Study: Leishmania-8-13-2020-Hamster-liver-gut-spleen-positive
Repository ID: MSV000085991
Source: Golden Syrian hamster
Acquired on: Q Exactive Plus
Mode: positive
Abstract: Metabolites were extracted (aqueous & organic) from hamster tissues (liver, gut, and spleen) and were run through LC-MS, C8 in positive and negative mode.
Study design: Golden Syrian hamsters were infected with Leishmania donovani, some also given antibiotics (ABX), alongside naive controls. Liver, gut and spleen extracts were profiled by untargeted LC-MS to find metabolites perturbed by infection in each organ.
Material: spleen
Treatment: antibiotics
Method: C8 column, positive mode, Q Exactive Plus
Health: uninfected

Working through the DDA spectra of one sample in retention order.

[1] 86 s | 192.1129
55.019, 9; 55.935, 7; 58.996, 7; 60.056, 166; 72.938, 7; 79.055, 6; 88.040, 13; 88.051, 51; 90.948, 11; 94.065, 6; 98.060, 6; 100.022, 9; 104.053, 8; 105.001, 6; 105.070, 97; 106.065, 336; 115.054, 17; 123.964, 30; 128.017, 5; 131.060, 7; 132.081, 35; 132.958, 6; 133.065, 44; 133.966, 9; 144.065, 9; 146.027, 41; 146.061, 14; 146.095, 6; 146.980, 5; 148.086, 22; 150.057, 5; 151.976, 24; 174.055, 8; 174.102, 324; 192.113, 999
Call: Ion formula probably C10H14N3O+.
Annotated peaks: 105.070 C8H9+ (C2H5N3O lost) | 106.065 C7H8N+ (C3H6N2O lost) | 115.054 C9H7+ (CH7N3O lost) | 132.081 C9H10N+ (CH4N2O lost) | 133.065 C9H9O+ (CH5N3 lost) | 146.061 C9H8NO+ (CH6N2 lost) | 148.086 C8H10N3+ (C2H4O lost) | 174.102 C10H12N3+ (H2O lost) | 192.113 C10H14N3O+ precursor

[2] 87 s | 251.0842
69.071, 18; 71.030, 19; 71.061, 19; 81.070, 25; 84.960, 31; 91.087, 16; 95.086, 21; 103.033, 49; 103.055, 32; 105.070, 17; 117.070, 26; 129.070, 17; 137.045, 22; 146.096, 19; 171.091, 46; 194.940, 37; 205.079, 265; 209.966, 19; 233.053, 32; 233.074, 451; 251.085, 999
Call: C12H15N2O2S+; most likely C12H14N2O2S as [M+H]+. No structure assigned.
Annotated peaks: 71.061 C3H7N2+ (C9H8O2S lost) | 81.070 C6H9+ (C6H6N2O2S lost) | 95.086 C7H11+ (C5H4N2O2S lost) | 103.033 C3H7N2S+ (C9H8O2 lost) | 103.055 C8H7+ (C4H8N2O2S lost) | 117.070 C9H9+ (C3H6N2O2S lost) | 171.091 C11H11N2+ (CH4O2S lost) | 205.079 C11H13N2S+ (CH2O2 lost) | 233.074 C12H13N2OS+ (H2O lost) | 251.085 C12H15N2O2S+ precursor

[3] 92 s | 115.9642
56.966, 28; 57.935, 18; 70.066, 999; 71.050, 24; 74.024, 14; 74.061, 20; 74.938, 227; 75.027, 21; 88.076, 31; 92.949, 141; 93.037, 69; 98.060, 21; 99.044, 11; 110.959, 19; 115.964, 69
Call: No confident match or formula.

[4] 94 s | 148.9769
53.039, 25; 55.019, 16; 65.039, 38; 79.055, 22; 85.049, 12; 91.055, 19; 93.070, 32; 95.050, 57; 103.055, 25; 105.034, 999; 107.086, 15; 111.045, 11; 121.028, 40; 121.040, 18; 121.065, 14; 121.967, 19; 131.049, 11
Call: Unassigned.

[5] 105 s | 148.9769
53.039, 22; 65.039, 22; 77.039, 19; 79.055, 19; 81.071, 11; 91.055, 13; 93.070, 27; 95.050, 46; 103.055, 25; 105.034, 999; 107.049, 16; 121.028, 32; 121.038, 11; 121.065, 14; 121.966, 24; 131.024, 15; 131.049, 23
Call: Not annotated.

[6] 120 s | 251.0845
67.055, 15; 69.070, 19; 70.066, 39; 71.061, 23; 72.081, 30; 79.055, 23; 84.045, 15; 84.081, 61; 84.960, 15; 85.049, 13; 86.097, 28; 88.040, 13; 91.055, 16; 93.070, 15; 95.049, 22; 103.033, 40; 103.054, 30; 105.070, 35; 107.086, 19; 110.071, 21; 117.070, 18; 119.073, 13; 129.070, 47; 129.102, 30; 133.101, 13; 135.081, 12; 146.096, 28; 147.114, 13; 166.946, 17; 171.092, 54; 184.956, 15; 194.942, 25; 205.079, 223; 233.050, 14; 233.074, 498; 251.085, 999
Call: C12H15N2O2S+; most likely C12H14N2O2S as [M+H]+. No structure assigned.
Annotated peaks: 70.066 C4H8N+ (C8H7NO2S lost) | 71.061 C3H7N2+ (C9H8O2S lost) | 72.081 C4H10N+ (C8H5NO2S lost) | 79.055 C6H7+ (C6H8N2O2S lost) | 84.081 C5H10N+ (C7H5NO2S lost) | 95.049 C6H7O+ (C6H8N2OS lost) | 103.033 C3H7N2S+ (C9H8O2 lost) | 103.054 C8H7+ (C4H8N2O2S lost) | 105.070 C8H9+ (C4H6N2O2S lost) | 129.070 C10H9+ (C2H6N2O2S lost) | 146.096 C10H12N+ (C2H3NO2S lost) | 171.092 C11H11N2+ (CH4O2S lost) | 205.079 C11H13N2S+ (CH2O2 lost) | 233.074 C12H13N2OS+ (H2O lost) | 251.085 C12H15N2O2S+ precursor

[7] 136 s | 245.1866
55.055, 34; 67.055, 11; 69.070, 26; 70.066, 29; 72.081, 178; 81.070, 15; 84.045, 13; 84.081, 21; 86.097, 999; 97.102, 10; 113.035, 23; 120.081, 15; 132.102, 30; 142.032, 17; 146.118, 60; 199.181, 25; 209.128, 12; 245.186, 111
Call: Level 2: H-Leu-Ile-OH | C12H24N2O3 | [M+H]+ | CCC(C)C(NC(=O)C(N)CC(C)C)C(=O)O A positional isomer or stereoisomer could give the same spectrum.
Annotated peaks: 55.055 C4H7+ (C8H18N2O3 lost) | 69.070 C5H9+ (C7H16N2O3 lost) | 70.066 C4H8N+ (C8H17NO3 lost) | 72.081 C4H10N+ (C8H15NO3 lost) | 84.081 C5H10N+ (C7H15NO3 lost) | 86.097 C5H12N+ (C7H13NO3 lost) | 120.081 C8H10N+ (C4H15NO3 lost) | 132.102 C6H14NO2+ (C6H11NO lost) | 146.118 C7H16NO2+ (C5H9NO lost) | 199.181 C11H23N2O+ (CH2O2 lost) | 245.186 C12H25N2O3+ precursor

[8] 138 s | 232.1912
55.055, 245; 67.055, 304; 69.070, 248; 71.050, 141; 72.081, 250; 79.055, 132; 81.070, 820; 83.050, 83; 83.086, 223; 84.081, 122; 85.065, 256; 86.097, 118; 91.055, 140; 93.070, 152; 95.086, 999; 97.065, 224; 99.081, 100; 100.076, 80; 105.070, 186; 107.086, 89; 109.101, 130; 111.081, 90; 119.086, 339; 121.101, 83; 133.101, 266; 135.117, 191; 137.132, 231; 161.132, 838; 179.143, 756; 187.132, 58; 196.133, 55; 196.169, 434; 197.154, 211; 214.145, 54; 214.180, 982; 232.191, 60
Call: The ion is C12H26NO3+.
Annotated peaks: 55.055 C4H7+ (C8H19NO3 lost) | 67.055 C5H7+ (C7H19NO3 lost) | 69.070 C5H9+ (C7H17NO3 lost) | 71.050 C4H7O+ (C8H19NO2 lost) | 72.081 C4H10N+ (C8H16O3 lost) | 79.055 C6H7+ (C6H19NO3 lost) | 81.070 C6H9+ (C6H17NO3 lost) | 83.050 C5H7O+ (C7H19NO2 lost) | 83.086 C6H11+ (C6H15NO3 lost) | 84.081 C5H10N+ (C7H16O3 lost) | 85.065 C5H9O+ (C7H17NO2 lost) | 86.097 C5H12N+ (C7H14O3 lost) | 91.055 C7H7+ (C5H19NO3 lost) | 93.070 C7H9+ (C5H17NO3 lost) | 95.086 C7H11+ (C5H15NO3 lost) | 97.065 C6H9O+ (C6H17NO2 lost) | 99.081 C6H11O+ (C6H15NO2 lost) | 100.076 C5H10NO+ (C7H16O2 lost) | 105.070 C8H9+ (C4H17NO3 lost) | 107.086 C8H11+ (C4H15NO3 lost) | 109.101 C8H13+ (C4H13NO3 lost) | 111.081 C7H11O+ (C5H15NO2 lost) | 119.086 C9H11+ (C3H15NO3 lost) | 121.101 C9H13+ (C3H13NO3 lost) | 133.101 C10H13+ (C2H13NO3 lost) | 135.117 C10H15+ (C2H11NO3 lost) | 137.132 C10H17+ (C2H9NO3 lost) | 161.132 C12H17+ (H9NO3 lost) | 179.143 C12H19O+ (2 H2O + NH3 lost) | 196.169 C12H22NO+ (2 H2O lost) | 197.154 C12H21O2+ (H2O + NH3 lost) | 214.180 C12H24NO2+ (H2O lost) | 232.191 C12H26NO3+ precursor

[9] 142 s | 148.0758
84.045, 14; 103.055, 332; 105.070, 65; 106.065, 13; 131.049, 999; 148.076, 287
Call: The ion is C9H10NO+.
Annotated peaks: 103.055 C8H7+ (CH3NO lost) | 105.070 C8H9+ (HNCO lost) | 131.049 C9H7O+ (NH3 lost) | 148.076 C9H10NO+ precursor

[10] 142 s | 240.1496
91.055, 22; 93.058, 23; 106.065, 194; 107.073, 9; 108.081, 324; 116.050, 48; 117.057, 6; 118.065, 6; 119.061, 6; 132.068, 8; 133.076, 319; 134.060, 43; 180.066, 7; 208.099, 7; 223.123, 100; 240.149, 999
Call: C15H17N3, seen as [M+H]+. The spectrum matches Ditolylguanidine, c1cccc(C)c1NC(N)=Nc1ccccc1C (MSI level 2).
Annotated peaks: 91.055 C7H7+ (piece *c1ccccc1C) | 106.065 C7H8N+ (piece *Nc1ccccc1C) | 108.081 C7H10N+ (piece *Nc1ccccc1C) | 116.050 C8H6N+ (C7H12N2 lost) | 118.065 C8H8N+ (C7H10N2 lost) | 133.076 C8H9N2+ (piece *C(N)=Nc1ccccc1C) | 223.123 C15H15N2+ (NH3 lost) | 240.149 C15H18N3+ precursor

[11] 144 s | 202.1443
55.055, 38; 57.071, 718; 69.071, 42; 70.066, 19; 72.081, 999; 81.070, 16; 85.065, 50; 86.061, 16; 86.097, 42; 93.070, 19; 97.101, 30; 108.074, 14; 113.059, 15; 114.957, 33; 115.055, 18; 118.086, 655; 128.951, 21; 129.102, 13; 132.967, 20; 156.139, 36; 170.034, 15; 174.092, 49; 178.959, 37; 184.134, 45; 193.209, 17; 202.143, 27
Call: C10H20NO3+; most likely C10H19NO3 as [M+H]+. No structure assigned. Class: Carboxylic acids and derivatives.
Possible structures for C10H19NO3 [M+H]+ (probability): 3-methyl-2-(2-methylbutanoylamino)butanoic acid, CCC(C)C(=O)NC(C(=O)O)C(C)C (in silico) (7%) | CC(C)CC(=O)NC(C(=O)O)C(C)C (4%) | other (89%)
Annotated peaks: 57.071 C4H9+ (C6H11NO3 lost) | 69.071 C5H9+ (C5H11NO3 lost) | 72.081 C4H10N+ (C6H10O3 lost) | 85.065 C5H9O+ (C5H11NO2 lost) | 86.097 C5H12N+ (C5H8O3 lost) | 118.086 C5H12NO2+ (C5H8O lost) | 184.134 C10H18NO2+ (H2O lost) | 202.143 C10H20NO3+ precursor

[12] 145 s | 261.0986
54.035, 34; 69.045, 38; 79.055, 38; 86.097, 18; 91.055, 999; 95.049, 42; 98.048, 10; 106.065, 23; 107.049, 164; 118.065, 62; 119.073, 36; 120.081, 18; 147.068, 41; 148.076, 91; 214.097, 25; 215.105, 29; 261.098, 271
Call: Neutral formula C12H12N4O3 ([M+H]+); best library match Benznidazole, SMILES O=C(Cn1ccnc1[N+](=O)[O-])NCc1ccccc1.
Annotated peaks: 54.035 C3H4N+ | 69.045 C3H5N2+ (C9H8N2O3 lost) | 79.055 C6H7+ (piece *c1ccccc1) | 91.055 C7H7+ benzyl/tropylium | 95.049 C6H7O+ (C6H6N4O2 lost) | 106.065 C7H8N+ (piece *NCc1ccccc1) | 107.049 C7H7O+ (C5H6N4O2 lost) | 118.065 C8H8N+ (C4H5N3O3 lost) | 120.081 C8H10N+ (C4H3N3O3 lost) | 147.068 C7H7N4+ (C5H6O3 lost) | 148.076 C9H10NO+ (piece *CC(=O)NCc1ccccc1) | 261.098 C12H13N4O3+ precursor

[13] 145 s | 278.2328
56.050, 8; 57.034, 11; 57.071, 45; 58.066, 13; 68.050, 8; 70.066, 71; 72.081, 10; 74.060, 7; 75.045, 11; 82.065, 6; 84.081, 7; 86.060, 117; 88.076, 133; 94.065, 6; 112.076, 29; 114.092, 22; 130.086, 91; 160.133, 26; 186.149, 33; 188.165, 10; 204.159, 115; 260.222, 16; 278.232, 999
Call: C14H32NO4+; most likely C14H31NO4 as [M+H]+. No structure assigned.
Possible structures for C14H31NO4 [M+H]+ (probability): 1-butoxy-3-[(3-butoxy-2-hydroxypropyl)amino]propan-2-ol, CCCCOCC(O)CNCC(O)COCCCC (44%) | other (56%)
Annotated peaks: 56.050 C3H6N+ | 57.034 C3H5O+ | 57.071 C4H9+ | 58.066 C3H8N+ | 68.050 C4H6N+ | 70.066 C4H8N+ | 72.081 C4H10N+ | 74.060 C3H8NO+ | 75.045 C3H7O2+ | 82.065 C5H8N+ (C9H24O4 lost) | 84.081 C5H10N+ (C9H22O4 lost) | 86.060 C4H8NO+ (C10H24O3 lost) | 88.076 C4H10NO+ (C10H22O3 lost) | 94.065 C6H8N+ (C8H24O4 lost) | 112.076 C6H10NO+ (C8H22O3 lost) | 114.092 C6H12NO+ (C8H20O3 lost) | 130.086 C6H12NO2+ (C8H20O2 lost) | 160.133 C8H18NO2+ (C6H14O2 lost) | 188.165 C10H22NO2+ (C4H10O2 lost) | 204.159 C10H22NO3+ (C4H10O lost) | 260.222 C14H30NO3+ (H2O lost) | 278.232 C14H32NO4+ precursor

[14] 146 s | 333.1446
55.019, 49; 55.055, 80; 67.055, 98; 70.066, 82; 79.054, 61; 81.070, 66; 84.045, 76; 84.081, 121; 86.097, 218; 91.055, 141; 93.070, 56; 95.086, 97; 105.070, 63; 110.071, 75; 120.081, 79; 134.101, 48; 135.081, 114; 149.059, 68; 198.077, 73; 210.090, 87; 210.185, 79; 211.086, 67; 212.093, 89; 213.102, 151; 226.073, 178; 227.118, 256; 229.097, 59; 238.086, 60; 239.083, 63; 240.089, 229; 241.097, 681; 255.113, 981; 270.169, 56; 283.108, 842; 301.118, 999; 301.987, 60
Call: C17H21N2O5+; most likely C17H20N2O5 as [M+H]+. No structure assigned.
Annotated peaks: 55.019 C3H3O+ | 55.055 C4H7+ | 67.055 C5H7+ | 70.066 C4H8N+ | 79.054 C6H7+ | 81.070 C6H9+ | 84.045 C4H6NO+ | 84.081 C5H10N+ | 86.097 C5H12N+ | 91.055 C7H7+ | 93.070 C7H9+ | 95.086 C7H11+ | 105.070 C8H9+ | 120.081 C8H10N+ | 135.081 C9H11O+ (C8H10N2O4 lost) | 198.077 C9H12NO4+ (C8H9NO lost) | 212.093 C10H14NO4+ (C7H7NO lost) | 213.102 C13H13N2O+ (C4H8O4 lost) | 226.073 C13H10N2O2+• | 227.118 C14H15N2O+ (C3H6O4 lost) | 239.083 C14H11N2O2+ (C3H10O3 lost) | 241.097 C14H13N2O2+ (C3H8O3 lost) | 255.113 C15H15N2O2+ (C2H6O3 lost) | 283.108 C16H15N2O3+ (CH6O2 lost) | 301.118 C16H17N2O4+ (CH4O lost)

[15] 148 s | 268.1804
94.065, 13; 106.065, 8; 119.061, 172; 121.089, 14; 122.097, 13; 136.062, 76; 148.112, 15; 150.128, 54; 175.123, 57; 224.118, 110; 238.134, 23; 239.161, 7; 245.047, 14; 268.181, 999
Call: C17H22N3+; most likely C17H21N3 as [M+H]+. No structure assigned.
Annotated peaks: 94.065 C6H8N+ (C11H14N2 lost) | 106.065 C7H8N+ (C10H14N2 lost) | 119.061 C7H7N2+ (C10H15N lost) | 122.097 C8H12N+ (C9H10N2 lost) | 148.112 C10H14N+ (C7H8N2 lost) | 150.128 C10H16N+ (C7H6N2 lost) | 175.123 C11H15N2+ (C6H7N lost) | 224.118 C14H14N3+ (C3H8 lost) | 238.134 C15H16N3+ (C2H6 lost) | 268.181 C17H22N3+ precursor

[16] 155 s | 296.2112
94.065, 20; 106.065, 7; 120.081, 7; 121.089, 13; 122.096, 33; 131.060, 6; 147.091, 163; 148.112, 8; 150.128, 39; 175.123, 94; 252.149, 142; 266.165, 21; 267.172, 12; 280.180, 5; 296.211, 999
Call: C19H26N3+; most likely C19H25N3 as [M+H]+. No structure assigned.
Possible structures for C19H25N3 [M+H]+ (probability): CCNc1ccc(C(=N)c2ccc(N(CC)CC)cc2)cc1 (in silico) (17%) | CCN(CC)c1ccc(C(=N)c2ccc(N(C)C)cc2)cc1 (11%) | other (72%)
Annotated peaks: 94.065 C6H8N+ | 106.065 C7H8N+ (C12H18N2 lost) | 120.081 C8H10N+ (C11H16N2 lost) | 122.096 C8H12N+ (C11H14N2 lost) | 147.091 C9H11N2+ (C10H15N lost) | 148.112 C10H14N+ (C9H12N2 lost) | 150.128 C10H16N+ (C9H10N2 lost) | 175.123 C11H15N2+ (C8H11N lost) | 296.211 C19H26N3+ precursor

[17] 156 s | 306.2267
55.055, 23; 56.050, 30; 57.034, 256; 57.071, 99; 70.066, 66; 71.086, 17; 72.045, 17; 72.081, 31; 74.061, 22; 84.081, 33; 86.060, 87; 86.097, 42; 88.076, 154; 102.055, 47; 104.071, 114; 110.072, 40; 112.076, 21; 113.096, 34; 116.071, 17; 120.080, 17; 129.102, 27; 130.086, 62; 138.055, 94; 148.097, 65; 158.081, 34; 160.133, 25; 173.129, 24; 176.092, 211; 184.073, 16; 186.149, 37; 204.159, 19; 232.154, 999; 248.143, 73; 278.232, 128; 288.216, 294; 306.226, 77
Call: C15H32NO5+; most likely C15H31NO5 as [M+H]+. No structure assigned.
Possible structures for C15H31NO5 [M+H]+ (probability): CCCCOCC(O)CN(C=O)CC(O)COCCCC (in silico) (14%) | other (86%)
Annotated peaks: 57.034 C3H5O+ | 57.071 C4H9+ | 70.066 C4H8N+ | 86.060 C4H8NO+ | 86.097 C5H12N+ | 88.076 C4H10NO+ | 102.055 C4H8NO2+ | 104.071 C4H10NO2+ | 130.086 C6H12NO2+ (C9H20O3 lost) | 138.055 C7H8NO2+ (C8H24O3 lost) | 148.097 C6H14NO3+ (C9H18O2 lost) | 176.092 C7H14NO4+ (C8H18O lost) | 232.154 C11H22NO4+ (C4H10O lost) | 288.216 C15H30NO4+ (H2O lost) | 306.226 C15H32NO5+ precursor

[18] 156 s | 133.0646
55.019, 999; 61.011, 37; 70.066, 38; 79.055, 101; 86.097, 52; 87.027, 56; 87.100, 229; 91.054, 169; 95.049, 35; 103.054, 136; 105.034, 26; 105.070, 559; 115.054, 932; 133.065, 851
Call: [M+H]+, C9H8O, O=CC=Cc1ccccc1, cinnamaldehyde [level 2].
Annotated peaks: 55.019 C3H3O+ (C6H6 lost) | 79.055 C6H7+ (piece *c1ccccc1) | 91.054 C7H7+ benzyl/tropylium | 95.049 C6H7O+ (C3H2 lost) | 103.054 C8H7+ (CH2O lost) | 105.034 C7H5O+ (C2H4 lost) | 105.070 C8H9+ (CO lost) | 115.054 C9H7+ (H2O lost) | 133.065 C9H9O+ precursor
